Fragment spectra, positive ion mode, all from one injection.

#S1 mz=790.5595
788.675(133);
788.612(154);
787.671(192);
784.228(26);
779.381(24);
690.568(28);
607.554(86);
606.748(26);
606.559(138) "C35H77NO4P+";
605.549(397) "C39H73O4+";
403.063(23);
353.301(28);
342.307(26);
342.288(26);
341.299(50);
339.286(26);
247.231(36);
200.952(31);
195.001(26);
185.080(50) "C9H13O4+";
184.073(999);
125.001(38)
Result: PS 36:1, C42H80NO10P, [M+H]+; phosphatidylserine by its class-specific fragments. Sum composition; the individual chains are not resolved. Retention 10.9 min.

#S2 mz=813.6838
813.686(296) "precursor";
629.552(21);
605.565(22);
185.076(57);
184.072(999) "C5H15NO4P+";
125.001(46) "C2H6O4P+"
Result: Lipid: SM 42:2;O2 (C47H93N2O6P, [M+H]+). Retention 11.6 min.

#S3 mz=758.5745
758.570(483) "precursor";
755.455(36);
755.121(30);
747.893(29);
676.761(26);
656.583(28);
642.939(26);
619.624(40);
546.655(36);
541.146(27);
519.272(26);
496.340(36);
400.175(25);
391.228(32);
369.321(57);
337.267(48);
266.985(25);
185.077(74);
184.072(999) "C5H15NO4P+";
184.027(27);
124.996(29);
101.070(41)
Result: Lipid PC 34:2 (C42H80NO8P, [M+H]+); chains and positions are not fixed. Retention 11.9 min.

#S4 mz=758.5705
758.570(483) "precursor";
756.909(52);
620.588(44);
592.100(37);
433.052(34);
377.291(33);
365.302(36);
339.293(78);
325.256(32);
264.277(29);
217.112(38);
205.092(35);
204.190(51);
204.086(35);
199.140(35);
195.006(36);
191.005(28);
184.072(999) "C5H15NO4P+";
183.986(44);
149.139(34);
125.000(67) "C2H6O4P+";
117.089(34)
Result: [M+H]+ of PC 34:2, C42H80NO8P (rule-based lipid annotation). Retention 11.9 min.

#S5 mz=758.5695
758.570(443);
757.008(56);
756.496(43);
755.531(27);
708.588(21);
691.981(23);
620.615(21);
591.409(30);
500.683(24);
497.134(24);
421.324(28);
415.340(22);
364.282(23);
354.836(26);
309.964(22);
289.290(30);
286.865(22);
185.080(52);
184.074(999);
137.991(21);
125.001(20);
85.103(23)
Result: Level 3: PC 34:2 | C42H80NO8P | [M+H]+. Sum composition; the individual chains are not resolved. Retention 12.0 min.

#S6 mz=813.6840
813.681(281) "precursor";
810.589(24);
810.517(22);
728.461(45);
627.530(31);
208.002(69);
185.076(70);
184.074(999);
146.991(21);
125.000(71) "C2H6O4P+"
Result: Lipid: SM 42:2;O2 (C47H93N2O6P, [M+H]+). Sum composition; the individual chains are not resolved. Retention 12.2 min.

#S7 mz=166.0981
148.086(204) "C8H10N3+ (H2O lost)";
137.047(113);
125.067(87);
124.110(126);
124.087(999) "C6H10N3+ (C2H2O lost)";
120.081(113);
82.947(152)
Result: Likely formula C8H11N3O ([M+H]+, ion C8H12N3O+). Retention 13.7 min.

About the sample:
Instrument: maXis
Run type: blank
Study: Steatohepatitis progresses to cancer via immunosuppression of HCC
